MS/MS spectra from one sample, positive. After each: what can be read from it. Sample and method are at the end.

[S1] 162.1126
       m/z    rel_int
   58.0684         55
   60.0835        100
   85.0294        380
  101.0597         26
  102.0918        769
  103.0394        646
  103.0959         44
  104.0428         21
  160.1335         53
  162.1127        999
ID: Peaks explained: 103.0394 C4H7O3+, 102.0918 C5H12NO+, 85.0294 C4H5O2+. Ion formula C7H16NO3+; adduct and structure open. tR 0.3 min.

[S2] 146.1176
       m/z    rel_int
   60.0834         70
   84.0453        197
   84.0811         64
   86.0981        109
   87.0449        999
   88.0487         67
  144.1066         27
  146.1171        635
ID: Assigned ions: 87.0449 C4H7O2+, 84.0811 C5H10N+, 84.0453 C4H6NO+. Ion formula C7H16NO2+; adduct and structure open. Class: Organonitrogen compounds. tR 0.3 min.

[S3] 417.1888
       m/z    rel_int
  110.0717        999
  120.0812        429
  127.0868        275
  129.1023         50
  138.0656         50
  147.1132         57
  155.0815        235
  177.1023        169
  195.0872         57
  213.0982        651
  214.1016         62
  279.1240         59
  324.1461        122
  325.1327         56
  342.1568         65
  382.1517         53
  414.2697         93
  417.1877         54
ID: Peaks explained: 213.0982 C8H13N4O3+, 110.0717 C5H8N3+. Ion C19H25N6O5+, likely [M+H]+ of C19H24N6O5; structure open. Class: Polypeptides. tR 0.4 min.
Possible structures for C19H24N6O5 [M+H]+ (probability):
  NCC(=O)NC(Cc1ccccc1)C(=O)NC(Cc1cnc[nH]1)C(=O)NCC(=O)O (in silico) (0.21)
  something else (0.79)

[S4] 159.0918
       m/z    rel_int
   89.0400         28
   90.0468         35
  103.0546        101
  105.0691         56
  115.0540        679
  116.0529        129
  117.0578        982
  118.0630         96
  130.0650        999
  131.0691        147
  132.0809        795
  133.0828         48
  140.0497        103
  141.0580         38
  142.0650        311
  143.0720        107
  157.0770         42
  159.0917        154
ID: Ion C10H11N2+, likely [M+H]+ of C10H10N2; structure open. Class: Indoles and derivatives. tR 0.5 min.
Possible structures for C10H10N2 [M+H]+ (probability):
  1,2,3,4-tetrahydropyrrolo[2,3-b]indole, c1ccc2c3c([nH]c2c1)NCC3 (0.39)
  3-(aziridin-2-yl)-1H-indole, c1ccc2c(C3CN3)c[nH]c2c1 (0.10)
  2-(1H-indol-3-yl)ethanimine, N=CCc1c[nH]c2ccccc12 (0.06)
  something else (0.45)

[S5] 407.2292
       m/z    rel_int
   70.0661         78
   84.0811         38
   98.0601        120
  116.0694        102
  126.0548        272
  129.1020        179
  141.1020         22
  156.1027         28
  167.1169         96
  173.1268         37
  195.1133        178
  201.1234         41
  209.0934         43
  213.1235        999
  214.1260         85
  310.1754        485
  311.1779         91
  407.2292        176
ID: Assigned ions: 213.1235 C10H17N2O3+, 195.1133 C10H15N2O2+, 126.0548 C6H8NO2+, 98.0601 C5H8NO+. Ion C20H31N4O5+, likely [M+H]+ of C20H30N4O5; structure open. tR 0.5 min.
Possible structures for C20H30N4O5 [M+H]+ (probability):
  O=C(O)C1CCCN1C(=O)C1CCCN1C(=O)C1CCCN1C(=O)C1CCCN1 (in silico) (0.22)
  O=C(OC(=O)C1CCCN1C(=O)C1CCCN1)C1CCCN1C(=O)C1CCCN1 (0.04)
  something else (0.74)

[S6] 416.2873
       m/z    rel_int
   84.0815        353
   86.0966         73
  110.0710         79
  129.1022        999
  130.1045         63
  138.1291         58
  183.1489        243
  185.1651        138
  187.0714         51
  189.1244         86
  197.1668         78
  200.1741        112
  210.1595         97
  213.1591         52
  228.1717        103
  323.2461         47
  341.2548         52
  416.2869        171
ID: Assigned ions: 185.1651 C10H21N2O+, 84.0815 C5H10N+. Ion C19H38N5O5+, likely [M+H]+ of C19H37N5O5; structure open. Class: Carboxylic acids and derivatives. tR 0.6 min.
Possible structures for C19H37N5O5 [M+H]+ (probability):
  CC(NC(=O)C(NC(=O)C(NC(=O)C(N)CCCCN)C(C)C)C(C)C)C(=O)O (in silico) (0.19)
  something else (0.81)

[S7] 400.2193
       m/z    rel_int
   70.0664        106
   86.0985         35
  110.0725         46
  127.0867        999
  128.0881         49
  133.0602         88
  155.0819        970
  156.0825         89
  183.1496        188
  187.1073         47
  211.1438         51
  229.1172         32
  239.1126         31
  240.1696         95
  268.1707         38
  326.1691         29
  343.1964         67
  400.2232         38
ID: Fragment formulas: 183.1496 C10H19N2O+, 155.0819 C7H11N2O2+, 127.0867 C6H11N2O+, 110.0725 C5H8N3+, 70.0664 C4H8N+. Ion C17H30N5O6+, likely [M+H]+ of C17H29N5O6; structure open. Class: Polypeptides. tR 0.6 min.
Possible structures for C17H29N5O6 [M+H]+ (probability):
  CC(C)CC(NC(=O)C1CCCN1C(=O)CN)C(=O)NC(CC(N)=O)C(=O)O (in silico) (0.07)
  CCC(C)C(NC(=O)C1CCCN1C(=O)CN)C(=O)NC(CC(N)=O)C(=O)O (in silico) (0.03)
  something else (0.90)

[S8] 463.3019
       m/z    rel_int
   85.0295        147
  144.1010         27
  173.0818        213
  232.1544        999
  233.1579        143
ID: Assigned ions: 232.1544 C11H22NO4+, 173.0818 C8H13O4+, 85.0295 C4H5O2+. Ion formula C22H43N2O8+; adduct and structure open. tR 0.7 min.

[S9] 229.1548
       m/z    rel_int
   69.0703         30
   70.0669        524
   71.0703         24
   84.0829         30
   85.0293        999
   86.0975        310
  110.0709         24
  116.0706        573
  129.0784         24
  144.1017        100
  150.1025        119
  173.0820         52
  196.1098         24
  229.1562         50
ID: Assigned ions: 116.0706 C5H10NO2+, 85.0293 C4H5O2+. Ion formula C11H21N2O3+; adduct and structure open. tR 0.8 min.

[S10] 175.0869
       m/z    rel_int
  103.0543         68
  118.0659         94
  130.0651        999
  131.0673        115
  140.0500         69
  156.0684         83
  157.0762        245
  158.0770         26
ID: Peaks explained: 157.0762 C10H9N2+, 130.0651 C9H8N+. Ion C10H11N2O+, likely [M+H]+ of C10H10N2O; structure open. tR 0.8 min.
Possible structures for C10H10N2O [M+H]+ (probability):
  2-amino-1-(1H-indol-3-yl)ethanone, NCC(=O)c1c[nH]c2ccccc12 (0.17)
  something else (0.83)

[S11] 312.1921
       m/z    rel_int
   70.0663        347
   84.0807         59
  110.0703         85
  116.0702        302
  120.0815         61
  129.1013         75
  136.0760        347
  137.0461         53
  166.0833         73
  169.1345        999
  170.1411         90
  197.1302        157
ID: Fragment formulas: 169.1345 C9H17N2O+, 136.0760 C8H10NO+, 116.0702 C5H10NO2+, 70.0663 C4H8N+. Ion C15H26N3O4+, likely [M+H]+ of C15H25N3O4; structure open. tR 0.9 min.
Possible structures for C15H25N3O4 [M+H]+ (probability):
  Pro-Val-Pro, CC(C)C(NC(=O)C1CCCN1)C(=O)N1CCCC1C(=O)O (0.30)
  Val-pro-pro, CC(C)C(N)C(=O)N1CCCC1C(=O)N1CCCC1C(=O)O (0.12)
  something else (0.58)

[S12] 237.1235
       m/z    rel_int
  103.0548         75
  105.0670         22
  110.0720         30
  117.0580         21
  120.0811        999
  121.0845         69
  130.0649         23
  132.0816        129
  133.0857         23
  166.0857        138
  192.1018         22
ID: Fragment formulas: 132.0816 C9H10N+, 120.0811 C8H10N+, 103.0548 C8H7+. Ion C12H17N2O3+, likely [M+H]+ of C12H16N2O3; structure open. Class: Carboxylic acids and derivatives. tR 0.9 min.
Possible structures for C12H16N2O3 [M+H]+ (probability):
  2-(ethylcarbamoylamino)-3-phenylpropanoic acid, CCNC(=O)NC(Cc1ccccc1)C(=O)O (0.14)
  Ala-phe, CC(N)C(=O)NC(Cc1ccccc1)C(=O)O (0.11)
  beta-Ala-Phe, NCCC(=O)NC(Cc1ccccc1)C(=O)O (0.05)
  something else (0.70)

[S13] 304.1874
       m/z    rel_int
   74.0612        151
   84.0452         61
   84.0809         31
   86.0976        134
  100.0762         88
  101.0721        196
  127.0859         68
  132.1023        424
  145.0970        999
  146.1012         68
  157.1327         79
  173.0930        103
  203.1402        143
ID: Fragments: 145.0970 C6H13N2O2+, 132.1023 C6H14NO2+, 101.0721 C4H9N2O+. Ion C13H26N3O5+, likely [M+H]+ of C13H25N3O5; structure open. tR 1.0 min.
Possible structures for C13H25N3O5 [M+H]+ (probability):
  Thr-Ala-Leu, CC(C)CC(NC(=O)C(C)NC(=O)C(N)C(C)O)C(=O)O (0.10)
  Thr-Ala-Ile, CCC(C)C(NC(=O)C(C)NC(=O)C(N)C(C)O)C(=O)O (0.10)
  something else (0.80)

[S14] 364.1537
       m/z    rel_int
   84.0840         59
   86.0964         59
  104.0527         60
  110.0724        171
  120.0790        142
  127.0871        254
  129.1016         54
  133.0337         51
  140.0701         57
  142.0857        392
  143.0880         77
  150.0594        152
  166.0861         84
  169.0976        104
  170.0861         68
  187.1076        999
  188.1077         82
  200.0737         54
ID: No annotation. tR 1.1 min.

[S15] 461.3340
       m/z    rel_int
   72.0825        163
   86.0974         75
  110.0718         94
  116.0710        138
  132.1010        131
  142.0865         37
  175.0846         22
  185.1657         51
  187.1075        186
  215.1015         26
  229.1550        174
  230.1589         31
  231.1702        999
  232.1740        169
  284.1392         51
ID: Assigned ions: 231.1702 C11H23N2O3+, 229.1550 C11H21N2O3+, 116.0710 C5H10NO2+. Ion formula C22H45N4O6+; adduct and structure open. Class: Carboxylic acids and derivatives. tR 1.1 min.

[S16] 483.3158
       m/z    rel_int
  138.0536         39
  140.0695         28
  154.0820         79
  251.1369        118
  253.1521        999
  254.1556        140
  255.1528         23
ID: Ion formula C22H44N4NaO6+; adduct and structure open. This ion alone may not settle the call. tR 1.2 min.

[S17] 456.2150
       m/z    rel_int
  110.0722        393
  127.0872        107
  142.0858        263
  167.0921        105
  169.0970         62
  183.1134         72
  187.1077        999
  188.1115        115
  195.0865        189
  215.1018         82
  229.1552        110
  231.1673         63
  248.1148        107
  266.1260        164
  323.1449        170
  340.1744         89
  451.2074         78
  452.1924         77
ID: Unassigned. tR 1.2 min.

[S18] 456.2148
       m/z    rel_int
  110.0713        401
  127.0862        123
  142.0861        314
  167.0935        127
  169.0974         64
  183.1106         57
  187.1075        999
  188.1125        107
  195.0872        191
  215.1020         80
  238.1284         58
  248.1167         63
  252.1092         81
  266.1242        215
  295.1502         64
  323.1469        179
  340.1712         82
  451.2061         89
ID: No annotation. tR 1.2 min.

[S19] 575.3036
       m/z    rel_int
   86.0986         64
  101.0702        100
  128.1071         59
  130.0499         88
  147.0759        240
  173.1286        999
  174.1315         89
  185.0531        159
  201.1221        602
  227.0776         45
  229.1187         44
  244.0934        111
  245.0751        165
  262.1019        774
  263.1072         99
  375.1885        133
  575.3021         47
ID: Main product ions: 375.1885 C15H27N4O7+, 244.0934 C9H14N3O5+, 173.1286 C8H17N2O2+, 130.0499 C5H8NO3+. Ion C24H43N6O10+, likely [M+H]+ of C24H42N6O10; structure open. Class: Carboxylic acids and derivatives. tR 1.3 min.

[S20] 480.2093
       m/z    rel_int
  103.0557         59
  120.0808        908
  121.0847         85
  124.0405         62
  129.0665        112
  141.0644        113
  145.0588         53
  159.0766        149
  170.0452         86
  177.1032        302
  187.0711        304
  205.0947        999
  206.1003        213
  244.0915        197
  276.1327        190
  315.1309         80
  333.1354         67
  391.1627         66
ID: Fragments: 205.0947 C6H13N4O4+, 120.0808 C8H10N+. Ion C21H30N5O8+, likely [M+H]+ of C21H29N5O8; structure open. Class: Polypeptides. tR 1.4 min.
Possible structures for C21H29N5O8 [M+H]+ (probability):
  CC(NC(=O)C(CC(=O)O)NC(=O)C(C)NC(=O)CNC(=O)C(N)Cc1ccccc1)C(=O)O (in silico) (0.16)
  something else (0.84)

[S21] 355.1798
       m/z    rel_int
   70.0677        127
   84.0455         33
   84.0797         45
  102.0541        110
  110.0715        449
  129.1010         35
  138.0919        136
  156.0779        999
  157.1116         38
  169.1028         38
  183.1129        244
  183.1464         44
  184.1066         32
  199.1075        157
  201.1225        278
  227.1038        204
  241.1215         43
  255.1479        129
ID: No annotation. tR 1.7 min.

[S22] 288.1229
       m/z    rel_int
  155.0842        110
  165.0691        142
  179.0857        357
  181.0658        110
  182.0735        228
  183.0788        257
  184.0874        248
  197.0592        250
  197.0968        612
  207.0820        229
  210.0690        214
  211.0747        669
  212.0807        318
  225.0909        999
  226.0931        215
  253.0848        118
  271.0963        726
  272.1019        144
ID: Main product ions: 271.0963 C16H15O4+, 225.0909 C15H13O2+, 197.0968 C14H13O+, 179.0857 C14H11+. Ion formula C16H18NO4+; adduct and structure open. tR 1.7 min.

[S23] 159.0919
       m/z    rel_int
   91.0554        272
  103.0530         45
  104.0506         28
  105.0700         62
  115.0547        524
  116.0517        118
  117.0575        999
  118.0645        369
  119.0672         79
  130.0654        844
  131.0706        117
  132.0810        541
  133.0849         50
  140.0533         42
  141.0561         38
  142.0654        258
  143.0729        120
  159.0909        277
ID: Fragment formulas: 132.0810 C9H10N+, 130.0654 C9H8N+, 115.0547 C9H7+, 91.0554 C7H7+. Ion formula C10H11N2+; adduct and structure open. Class: Indoles and derivatives. tR 1.8 min.

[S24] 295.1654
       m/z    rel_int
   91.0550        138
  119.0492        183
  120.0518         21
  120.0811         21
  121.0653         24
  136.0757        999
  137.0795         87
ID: Main product ions: 136.0757 C8H10NO+, 121.0653 C8H9O+, 119.0492 C8H7O+, 91.0550 C7H7+. C15H22N2O4, seen as [M+H]+. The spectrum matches H-Tyr-Leu-OH, CC(C)CC(NC(=O)C(N)Cc1ccc(O)cc1)C(=O)O (MSI level 2). Could also be H-Tyr-Ile-OH (CCC(C)C(NC(=O)C(N)Cc1ccc(O)cc1)C(=O)O). (Organic acids and derivatives / Carboxylic acids and derivatives). tR 2.0 min.

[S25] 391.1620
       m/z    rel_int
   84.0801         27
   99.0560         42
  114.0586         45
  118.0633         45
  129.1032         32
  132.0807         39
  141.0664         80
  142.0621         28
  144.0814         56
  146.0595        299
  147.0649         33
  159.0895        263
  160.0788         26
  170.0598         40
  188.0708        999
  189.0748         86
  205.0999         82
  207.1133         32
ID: Main product ions: 188.0708 C11H10NO2+, 141.0664 C6H9N2O2+. Ion C18H23N4O6+, likely [M+H]+ of C18H22N4O6; structure open. Class: Carboxylic acids and derivatives. tR 2.7 min.
Possible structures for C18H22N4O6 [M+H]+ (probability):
  NCC(=O)NC(CCC(=O)O)C(=O)NC(Cc1c[nH]c2ccccc12)C(=O)O (0.30)
  NC(CCC(=O)O)C(=O)NCC(=O)NC(Cc1c[nH]c2ccccc12)C(=O)O (0.05)
  something else (0.65)

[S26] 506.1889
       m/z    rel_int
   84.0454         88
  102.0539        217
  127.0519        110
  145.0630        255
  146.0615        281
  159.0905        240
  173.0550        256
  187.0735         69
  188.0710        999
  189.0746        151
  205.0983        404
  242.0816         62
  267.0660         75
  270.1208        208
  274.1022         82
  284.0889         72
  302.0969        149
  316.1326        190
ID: Assigned ions: 205.0983 C11H13N2O2+, 188.0710 C11H10NO2+. Ion C22H28N5O9+, likely [M+H]+ of C22H27N5O9; structure open. Class: Polypeptides. tR 2.7 min.
Possible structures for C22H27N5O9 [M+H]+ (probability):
  NC(CC(=O)O)C(=O)NCC(=O)NC(CCC(=O)O)C(=O)NC(Cc1c[nH]c2ccccc12)C(=O)O (in silico) (0.21)
  something else (0.79)

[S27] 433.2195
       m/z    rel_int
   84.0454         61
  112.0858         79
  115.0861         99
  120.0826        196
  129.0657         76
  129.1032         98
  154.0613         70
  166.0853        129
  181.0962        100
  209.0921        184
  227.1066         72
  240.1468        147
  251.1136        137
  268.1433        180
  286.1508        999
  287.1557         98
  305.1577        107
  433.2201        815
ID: Main product ions: 286.1508 C11H20N5O4+, 240.1468 C10H18N5O2+. Ion C20H29N6O5+, likely [M+H]+ of C20H28N6O5; structure open. Class: Polypeptides. tR 2.8 min.
Possible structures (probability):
  N=C(N)NCCCC(NC(=O)C1CCC(=O)N1)C(=O)NC(Cc1ccccc1)C(=O)O as [M+H]+ (in silico) (0.14)
  Glu-Arg-Phe, NC(N)=NCCCC(NC(=O)C(N)CCC(=O)O)C(=O)NC(Cc1ccccc1)C(=O)O as [M+H-H2O]+ (0.04)
  something else (0.82)

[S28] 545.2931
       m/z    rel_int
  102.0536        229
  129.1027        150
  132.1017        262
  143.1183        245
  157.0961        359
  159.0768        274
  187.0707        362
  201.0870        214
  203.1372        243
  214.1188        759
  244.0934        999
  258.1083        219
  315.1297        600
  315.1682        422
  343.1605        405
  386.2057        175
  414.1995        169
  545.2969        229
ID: Fragments: 315.1297 C12H19N4O6+, 244.0934 C9H14N3O5+, 214.1188 C9H16N3O3+. Ion C23H41N6O9+, likely [M+H]+ of C23H40N6O9; structure open. tR 3.0 min.

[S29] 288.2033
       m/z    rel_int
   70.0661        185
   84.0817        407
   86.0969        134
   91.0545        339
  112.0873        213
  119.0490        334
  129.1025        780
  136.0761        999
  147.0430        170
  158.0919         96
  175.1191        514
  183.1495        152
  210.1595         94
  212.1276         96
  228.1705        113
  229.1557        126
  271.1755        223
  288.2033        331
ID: Main product ions: 175.1191 C6H15N4O2+, 136.0761 C8H10NO+, 91.0545 C7H7+, 84.0817 C5H10N+. Ion formula C12H26N5O3+; adduct and structure open. Class: Carboxylic acids and derivatives. tR 3.1 min.

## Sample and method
Source given for the study: food metagenome
Instrument: maXis
Study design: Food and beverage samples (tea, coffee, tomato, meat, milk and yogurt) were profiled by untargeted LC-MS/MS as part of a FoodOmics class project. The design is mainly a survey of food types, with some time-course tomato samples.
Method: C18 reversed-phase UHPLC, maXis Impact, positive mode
Extract: ethanol
Material: beef
Study: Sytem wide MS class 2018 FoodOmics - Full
